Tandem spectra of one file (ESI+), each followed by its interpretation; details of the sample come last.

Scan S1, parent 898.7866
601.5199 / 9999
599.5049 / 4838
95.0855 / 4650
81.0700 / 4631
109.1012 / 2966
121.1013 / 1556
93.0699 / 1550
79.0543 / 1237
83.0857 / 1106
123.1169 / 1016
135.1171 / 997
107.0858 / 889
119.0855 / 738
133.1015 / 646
Lipid: TG 54:5 (C57H100O6, [M+NH4]+). Eluted at 388 s.
Annotated peaks: 79.0543: C6H7+; 81.0700: C6H9+; 83.0857: C6H11+; 93.0699: C7H9+; 95.0855: C7H11+; 107.0858: C8H11+; 109.1012: C8H13+; 119.0855: C9H11+; 121.1013: C9H13+; 123.1169: C9H15+; 133.1015: C10H13+; 135.1171: C10H15+; 599.5049: C39H67O4+; 601.5199: C39H69O4+

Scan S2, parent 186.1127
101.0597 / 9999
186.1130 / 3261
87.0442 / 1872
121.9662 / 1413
Ion formula C9H16NO3+; adduct and structure open. Eluted at 394 s.
Annotated peaks: 87.0442: C4H7O2+ loss of C5H9NO; 101.0597: C5H9O2+ loss of C4H7NO; 186.1130: C9H16NO3+ precursor

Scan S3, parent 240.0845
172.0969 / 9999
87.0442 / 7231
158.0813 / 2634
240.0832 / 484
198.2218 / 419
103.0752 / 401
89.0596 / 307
Ion C9H15NNaO5+, likely [M+Na]+ of C9H15NO5; structure open. Class: Carboxylic acids and derivatives. This ion alone may not settle the call. Eluted at 409 s.
Annotated peaks: 87.0442: C4H7O2+; 103.0752: C5H11O2+; 158.0813: C7H12NO3+ loss of C2H3NaO2; 172.0969: C8H14NO3+ loss of CHNaO2; 240.0832: C9H15NNaO5+ precursor

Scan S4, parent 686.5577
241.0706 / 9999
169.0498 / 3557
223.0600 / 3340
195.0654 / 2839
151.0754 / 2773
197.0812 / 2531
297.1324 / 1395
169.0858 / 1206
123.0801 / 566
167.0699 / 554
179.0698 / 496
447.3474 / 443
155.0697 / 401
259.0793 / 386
No confident match or formula. Eluted at 432 s.

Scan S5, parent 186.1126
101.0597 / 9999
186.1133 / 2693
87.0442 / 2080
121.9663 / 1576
Ion formula C9H16NO3+; adduct and structure open. Eluted at 436 s.
Annotated peaks: 87.0442: C4H7O2+ loss of C5H9NO; 101.0597: C5H9O2+ loss of C4H7NO; 186.1133: C9H16NO3+ precursor

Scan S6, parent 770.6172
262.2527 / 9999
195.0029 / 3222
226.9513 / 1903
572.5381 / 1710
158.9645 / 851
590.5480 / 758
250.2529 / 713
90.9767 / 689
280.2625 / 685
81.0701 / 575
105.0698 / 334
[M+H]+ of HexCer 38:2;O3, C44H83NO9. Eluted at 446 s.
Annotated peaks: 81.0701: C6H9+; 250.2529: C17H32N+; 262.2527: C18H32N+; 280.2625: C18H34NO+

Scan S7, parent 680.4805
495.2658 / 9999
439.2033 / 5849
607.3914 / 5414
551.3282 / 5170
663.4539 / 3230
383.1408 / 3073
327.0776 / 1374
Tris(2,4-di-tert-butylphenyl)phosphate, CC(C)(C)c1ccc(OP(=O)(Oc2ccc(C(C)(C)C)cc2C(C)(C)C)Oc2ccc(C(C)(C)C)cc2C(C)(C)C)c(C(C)(C)C)c1 or a close isomer (C42H63O4P, [M+NH4]+). Class: Organic phosphoric acids and derivatives. Eluted at 457 s.
Structure candidates for C42H63O4P [M+NH4]+, most likely first: Tris(2,4-di-tert-butylphenyl)phosphate, CC(C)(C)c1ccc(OP(=O)(Oc2ccc(C(C)(C)C)cc2C(C)(C)C)Oc2ccc(C(C)(C)C)cc2C(C)(C)C)c(C(C)(C)C)c1: 42%; none of these: 58%
Annotated peaks: 327.0776: C18H16O4P+; 383.1408: C22H24O4P+; 439.2033: C26H32O4P+; 495.2658: C30H40O4P+; 551.3282: C34H48O4P+; 607.3914: C38H56O4P+ loss of C4H11N; 663.4539: C42H64O4P+ loss of NH3

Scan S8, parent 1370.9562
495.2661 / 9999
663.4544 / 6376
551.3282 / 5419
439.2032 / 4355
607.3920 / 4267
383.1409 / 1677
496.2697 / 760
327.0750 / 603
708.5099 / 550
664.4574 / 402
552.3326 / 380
No confident match or formula. Eluted at 457 s.

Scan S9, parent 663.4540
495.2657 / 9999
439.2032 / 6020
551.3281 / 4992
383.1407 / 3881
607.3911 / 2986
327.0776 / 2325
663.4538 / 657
Neutral formula C42H63O4P ([M+H]+); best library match Tris(2,4-di-tert-butylphenyl)phosphate, SMILES CC(C)(C)c1ccc(OP(=O)(Oc2ccc(C(C)(C)C)cc2C(C)(C)C)Oc2ccc(C(C)(C)C)cc2C(C)(C)C)c(C(C)(C)C)c1. (Organic acids and derivatives > Organic phosphoric acids and derivatives). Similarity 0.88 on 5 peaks. Possibly an in-source product of S7. Eluted at 458 s.
Annotated peaks: 383.1407: C22H24O4P+; 439.2032: C26H32O4P+; 495.2657: C30H40O4P+; 551.3281: C34H48O4P+; 607.3911: C38H56O4P+ loss of C4H8; 663.4538: C42H64O4P+ precursor

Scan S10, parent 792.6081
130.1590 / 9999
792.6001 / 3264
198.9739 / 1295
Unassigned. Eluted at 459 s.

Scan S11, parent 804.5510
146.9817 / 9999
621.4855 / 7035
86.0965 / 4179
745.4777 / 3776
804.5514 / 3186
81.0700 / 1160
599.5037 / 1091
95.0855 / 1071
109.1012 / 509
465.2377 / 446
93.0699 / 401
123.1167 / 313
Ion formula C44H80NNaO8P+; adduct and structure open. Class: Glycerophospholipids. Eluted at 462 s.
Annotated peaks: 81.0700: C6H9+; 86.0965: C5H12N+; 93.0699: C7H9+; 95.0855: C7H11+; 109.1012: C8H13+; 146.9817: C2H5NaO4P+; 465.2377: C23H39NaO6P+; 745.4777: C41H71NaO8P+ loss of C3H9N; 804.5514: C44H80NNaO8P+ precursor

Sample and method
Organism: Zea mays
Instrument: Q-Exactive
Preparation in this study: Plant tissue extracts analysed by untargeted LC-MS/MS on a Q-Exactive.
Time: time point T4
Material: root
Treatment: uninoculated control
Title: Corn Time Laps II
